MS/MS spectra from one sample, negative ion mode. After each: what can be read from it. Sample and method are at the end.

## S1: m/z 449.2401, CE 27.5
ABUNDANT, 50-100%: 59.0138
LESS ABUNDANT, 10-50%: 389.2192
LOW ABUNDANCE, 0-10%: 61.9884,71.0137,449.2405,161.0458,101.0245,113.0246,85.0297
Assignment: Ion formula C21H37O10-; adduct and structure open.
Fragment ions: 59.0138 C2H3O2- | 71.0137 C3H3O2- | 389.2192 C19H33O8- loss of C2H4O2 | 449.2405 C21H37O10- (precursor)
Ranked candidates for C19H34O8 [M+CH3COO]-: 7-Megastigmene-3,6,9-triol 9-glucoside, CC(C=CC1(O)C(C)CC(O)CC1(C)C)OC1OC(CO)C(O)C(O)C1O 9% | Rehmaionoside B, CC(O)C=CC1(O)C(C)(C)CCCC1(C)OC1OC(CO)C(O)C(O)C1O 4% | other 87%

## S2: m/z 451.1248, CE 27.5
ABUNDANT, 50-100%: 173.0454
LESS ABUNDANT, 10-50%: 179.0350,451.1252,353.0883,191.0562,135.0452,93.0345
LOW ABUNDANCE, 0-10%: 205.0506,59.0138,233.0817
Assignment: Ion C21H23O11-, likely [M-H]- of C21H24O11; structure open. Likely class: Organooxygen compounds.
Fragment ions: 59.0138 C2H3O2- | 93.0345 C6H5O- | 135.0452 C8H7O2- | 173.0454 C7H9O5- | 179.0350 C9H7O4- | 191.0562 C7H11O6- | 205.0506 C11H9O4- | 233.0817 C13H13O4- | 353.0883 C16H17O9- loss of C5H6O2 | 451.1252 C21H23O11- (precursor)

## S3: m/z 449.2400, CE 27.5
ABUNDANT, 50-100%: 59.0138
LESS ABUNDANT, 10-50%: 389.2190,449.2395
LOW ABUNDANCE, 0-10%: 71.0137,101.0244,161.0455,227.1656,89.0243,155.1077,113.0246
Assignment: Ion formula C21H37O10-; adduct and structure open.
Fragment ions: 59.0138 C2H3O2- | 71.0137 C3H3O2- | 101.0244 C4H5O3- | 161.0455 C6H9O5- | 227.1656 C13H23O3- | 389.2190 C19H33O8- loss of C2H4O2 | 449.2395 C21H37O10- (precursor)

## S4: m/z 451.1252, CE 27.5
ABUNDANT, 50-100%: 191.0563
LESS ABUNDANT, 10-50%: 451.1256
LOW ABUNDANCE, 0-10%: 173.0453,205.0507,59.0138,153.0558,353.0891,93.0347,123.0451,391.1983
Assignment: Ion C21H23O11-, likely [M-H]- of C21H24O11; structure open.
Fragment ions: 59.0138 C2H3O2- | 153.0558 C8H9O3- | 173.0453 C7H9O5- | 191.0563 C7H11O6- | 205.0507 C11H9O4- | 353.0891 C16H17O9- loss of C5H6O2 | 451.1256 C21H23O11- (precursor)

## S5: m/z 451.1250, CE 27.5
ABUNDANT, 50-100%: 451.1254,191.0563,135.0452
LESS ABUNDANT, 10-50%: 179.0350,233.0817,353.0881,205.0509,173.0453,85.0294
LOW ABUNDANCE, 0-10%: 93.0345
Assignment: Ion C21H23O11-, likely [M-H]- of C21H24O11; structure open.
Fragment ions: 85.0294 C4H5O2- | 93.0345 C6H5O- | 135.0452 C8H7O2- | 173.0453 C7H9O5- | 179.0350 C9H7O4- | 191.0563 C7H11O6- | 205.0509 C11H9O4- | 233.0817 C13H13O4- | 353.0881 C16H17O9- loss of C5H6O2 | 451.1254 C21H23O11- (precursor)

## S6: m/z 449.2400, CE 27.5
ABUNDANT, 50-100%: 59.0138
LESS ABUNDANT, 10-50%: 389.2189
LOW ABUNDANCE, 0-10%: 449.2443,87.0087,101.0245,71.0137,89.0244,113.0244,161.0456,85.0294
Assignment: Ion formula C21H37O10-; adduct and structure open.
Fragment ions: 59.0138 C2H3O2- | 71.0137 C3H3O2- | 87.0087 C3H3O3- | 89.0244 C3H5O3- | 101.0245 C4H5O3- | 113.0244 C5H5O3- | 389.2189 C19H33O8- loss of C2H4O2 | 449.2443 C21H37O10- (precursor)

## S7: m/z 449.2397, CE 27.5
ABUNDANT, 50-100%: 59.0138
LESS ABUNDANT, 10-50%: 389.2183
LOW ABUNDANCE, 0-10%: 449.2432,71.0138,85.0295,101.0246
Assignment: Ion formula C21H37O10-; adduct and structure open.
Fragment ions: 59.0138 C2H3O2- | 389.2183 C19H33O8- loss of C2H4O2 | 449.2432 C21H37O10- (precursor)
Ranked candidates for C19H34O8 [M+CH3COO]-: 7-Megastigmene-3,6,9-triol 9-glucoside, CC(C=CC1(O)C(C)CC(O)CC1(C)C)OC1OC(CO)C(O)C(O)C1O 9% | Rehmaionoside B, CC(O)C=CC1(O)C(C)(C)CCCC1(C)OC1OC(CO)C(O)C(O)C1O 4% | other 87%

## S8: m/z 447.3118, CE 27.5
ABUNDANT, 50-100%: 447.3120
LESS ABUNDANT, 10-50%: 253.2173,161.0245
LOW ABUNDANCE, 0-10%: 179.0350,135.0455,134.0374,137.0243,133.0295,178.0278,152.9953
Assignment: Ion C27H43O5-, likely [M-H]- of C27H44O5; structure open.
Fragment ions: 133.0295 C8H5O2- | 134.0374 C8H6O2-• | 135.0455 C8H7O2- | 137.0243 C7H5O3- | 161.0245 C9H5O3- | 179.0350 C9H7O4- | 253.2173 C16H29O2- | 447.3120 C27H43O5- (precursor)
Ranked candidates for C27H44O5 [M-H]-: O=C(C=Cc1ccc(O)c(O)c1)OCCCCCCCCCCCCCCCCCCO (in silico) 4% | CCCCCCCCCCCCC(O)CCCCCOC(=O)C=Cc1ccc(O)c(O)c1 (in silico) 4% | CCCCCCCCCC(O)CCCCCCCCOC(=O)C=Cc1ccc(O)c(O)c1 (in silico) 4% | other 88%

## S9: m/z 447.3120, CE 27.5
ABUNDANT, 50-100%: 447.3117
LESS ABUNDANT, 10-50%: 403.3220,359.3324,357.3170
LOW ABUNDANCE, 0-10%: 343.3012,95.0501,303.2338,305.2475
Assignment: Ion C27H43O5-, likely [M-H]- of C27H44O5; structure open.
Fragment ions: 95.0501 C6H7O- | 343.3012 C24H39O- | 357.3170 C25H41O- loss of C2H2O4 | 359.3324 C25H43O- loss of C2O4 | 403.3220 C26H43O3- loss of CO2 | 447.3117 C27H43O5- (precursor)
Ranked candidates for C27H44O5 [M-H]-: CCC(C)CC(C)CC(C)CC(C)C=C(C)C=C(CC(C)C(=O)C1COC(=O)C1)C(=O)O 32% | CC(C)CCCC(C)C1CCC2C(C(=O)O)C(C3(C)CCC(=O)CC3C(=O)O)CCC12C 5% | other 63%

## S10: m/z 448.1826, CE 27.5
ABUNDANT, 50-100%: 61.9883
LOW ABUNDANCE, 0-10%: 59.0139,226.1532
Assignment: No confident match or formula.

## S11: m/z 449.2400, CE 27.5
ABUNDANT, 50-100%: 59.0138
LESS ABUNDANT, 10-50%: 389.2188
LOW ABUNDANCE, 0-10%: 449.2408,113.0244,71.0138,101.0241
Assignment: Ion formula C21H37O10-; adduct and structure open.
Fragment ions: 59.0138 C2H3O2- | 113.0244 C5H5O3- | 389.2188 C19H33O8- loss of C2H4O2 | 449.2408 C21H37O10- (precursor)
Ranked candidates for C19H34O8 [M+CH3COO]-: 7-Megastigmene-3,6,9-triol 9-glucoside, CC(C=CC1(O)C(C)CC(O)CC1(C)C)OC1OC(CO)C(O)C(O)C1O 9% | Rehmaionoside B, CC(O)C=CC1(O)C(C)(C)CCCC1(C)OC1OC(CO)C(O)C(O)C1O 4% | other 87%

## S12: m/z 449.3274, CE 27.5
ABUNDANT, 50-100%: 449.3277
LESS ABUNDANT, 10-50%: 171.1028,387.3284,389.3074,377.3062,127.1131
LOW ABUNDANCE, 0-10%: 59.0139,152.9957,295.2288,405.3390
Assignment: Ion formula C27H45O5-; adduct and structure open.
Fragment ions: 59.0139 C2H3O2- | 127.1131 C8H15O- | 171.1028 C9H15O3- | 295.2288 C18H31O3- | 377.3062 C24H41O3- loss of C3H4O2 | 387.3284 C26H43O2- loss of CH2O3 | 389.3074 C25H41O3- loss of C2H4O2 | 405.3390 C26H45O3- loss of CO2 | 449.3277 C27H45O5- (precursor)

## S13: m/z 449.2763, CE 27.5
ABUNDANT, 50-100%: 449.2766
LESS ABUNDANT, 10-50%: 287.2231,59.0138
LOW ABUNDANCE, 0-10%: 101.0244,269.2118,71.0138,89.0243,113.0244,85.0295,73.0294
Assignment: Ion C22H41O9-, likely [M-H]- of C22H42O9; structure open.
Fragment ions: 59.0138 C2H3O2- | 71.0138 C3H3O2- | 73.0294 C3H5O2- | 85.0295 C4H5O2- | 89.0243 C3H5O3- | 101.0244 C4H5O3- | 113.0244 C5H5O3- | 269.2118 C16H29O3- | 287.2231 C16H31O4- | 449.2766 C22H41O9- (precursor)
Ranked candidates for C22H42O9 [M-H]-: O=C(O)CCCCCCCCCCCCCC(O)COC1OC(CO)C(O)C(O)C1O (in silico) 5% | O=C(O)CCCCCCCCC(O)CCCCCCOC1OC(CO)C(O)C(O)C1O (in silico) 3% | O=C(O)CCCCCCC(O)CCCCCCCCOC1OC(CO)C(O)C(O)C1O (in silico) 3% | O=C(O)CCCCCCCC(O)CCCCCCCOC1OC(CO)C(O)C(O)C1O (in silico) 3% | other 86%

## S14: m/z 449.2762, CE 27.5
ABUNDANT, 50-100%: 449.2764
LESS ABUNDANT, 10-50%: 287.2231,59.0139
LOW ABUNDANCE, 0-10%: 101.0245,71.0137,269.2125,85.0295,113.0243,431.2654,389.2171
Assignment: Ion C22H41O9-, likely [M-H]- of C22H42O9; structure open.
Fragment ions: 59.0139 C2H3O2- | 71.0137 C3H3O2- | 85.0295 C4H5O2- | 101.0245 C4H5O3- | 113.0243 C5H5O3- | 269.2125 C16H29O3- | 287.2231 C16H31O4- | 389.2171 C19H33O8- loss of C3H8O | 431.2654 C22H39O8- loss of H2O | 449.2764 C22H41O9- (precursor)
Ranked candidates for C22H42O9 [M-H]-: O=C(O)CCCCCCCCCCCCCC(O)COC1OC(CO)C(O)C(O)C1O (in silico) 5% | O=C(O)CCCCCCCCC(O)CCCCCCOC1OC(CO)C(O)C(O)C1O (in silico) 3% | O=C(O)CCCCCCC(O)CCCCCCCCOC1OC(CO)C(O)C(O)C1O (in silico) 3% | O=C(O)CCCCCCCC(O)CCCCCCCOC1OC(CO)C(O)C(O)C1O (in silico) 3% | other 86%

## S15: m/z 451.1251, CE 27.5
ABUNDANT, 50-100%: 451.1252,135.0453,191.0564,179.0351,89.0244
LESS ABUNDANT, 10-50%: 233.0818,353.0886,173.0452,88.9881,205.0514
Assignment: Ion C21H23O11-, likely [M-H]- of C21H24O11; structure open.
Fragment ions: 88.9881 C2HO4- | 89.0244 C3H5O3- | 135.0453 C8H7O2- | 173.0452 C7H9O5- | 179.0351 C9H7O4- | 191.0564 C7H11O6- | 205.0514 C11H9O4- | 233.0818 C13H13O4- | 353.0886 C16H17O9- loss of C5H6O2 | 451.1252 C21H23O11- (precursor)

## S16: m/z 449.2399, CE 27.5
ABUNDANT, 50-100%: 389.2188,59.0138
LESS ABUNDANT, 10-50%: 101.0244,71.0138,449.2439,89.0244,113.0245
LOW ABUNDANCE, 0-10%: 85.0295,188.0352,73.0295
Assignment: Ion formula C21H37O10-; adduct and structure open.
Fragment ions: 59.0138 C2H3O2- | 71.0138 C3H3O2- | 73.0295 C3H5O2- | 85.0295 C4H5O2- | 89.0244 C3H5O3- | 101.0244 C4H5O3- | 113.0245 C5H5O3- | 389.2188 C19H33O8- loss of C2H4O2 | 449.2439 C21H37O10- (precursor)

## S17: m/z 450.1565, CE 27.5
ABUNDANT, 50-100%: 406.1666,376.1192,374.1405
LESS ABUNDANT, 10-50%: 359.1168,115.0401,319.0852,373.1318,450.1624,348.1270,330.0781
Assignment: Ion formula C25H24NO7-; adduct and structure open.
Fragment ions: 115.0401 C5H7O3- | 319.0852 C19H13NO4-• | 330.0781 C20H12NO4- | 359.1168 C22H17NO4-• | 373.1318 C23H19NO4-• | 374.1405 C23H20NO4- loss of C2H4O3 | 376.1192 C22H18NO5- loss of C3H6O2 | 406.1666 C24H24NO5- loss of CO2

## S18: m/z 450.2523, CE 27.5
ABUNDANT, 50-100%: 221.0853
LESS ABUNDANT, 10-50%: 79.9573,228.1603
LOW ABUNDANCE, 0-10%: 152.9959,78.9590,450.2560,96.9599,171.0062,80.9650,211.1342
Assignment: Unassigned.

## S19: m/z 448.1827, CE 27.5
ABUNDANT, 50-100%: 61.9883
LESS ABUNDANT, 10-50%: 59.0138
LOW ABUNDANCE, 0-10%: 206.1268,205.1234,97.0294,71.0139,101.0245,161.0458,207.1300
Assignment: Unassigned.

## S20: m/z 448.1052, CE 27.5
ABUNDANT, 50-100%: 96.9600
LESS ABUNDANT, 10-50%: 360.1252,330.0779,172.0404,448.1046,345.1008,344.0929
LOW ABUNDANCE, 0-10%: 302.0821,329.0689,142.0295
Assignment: Unknown.

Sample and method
Study organism: Coptis chinensis
Mass spectrometer: Q Exactive
Project: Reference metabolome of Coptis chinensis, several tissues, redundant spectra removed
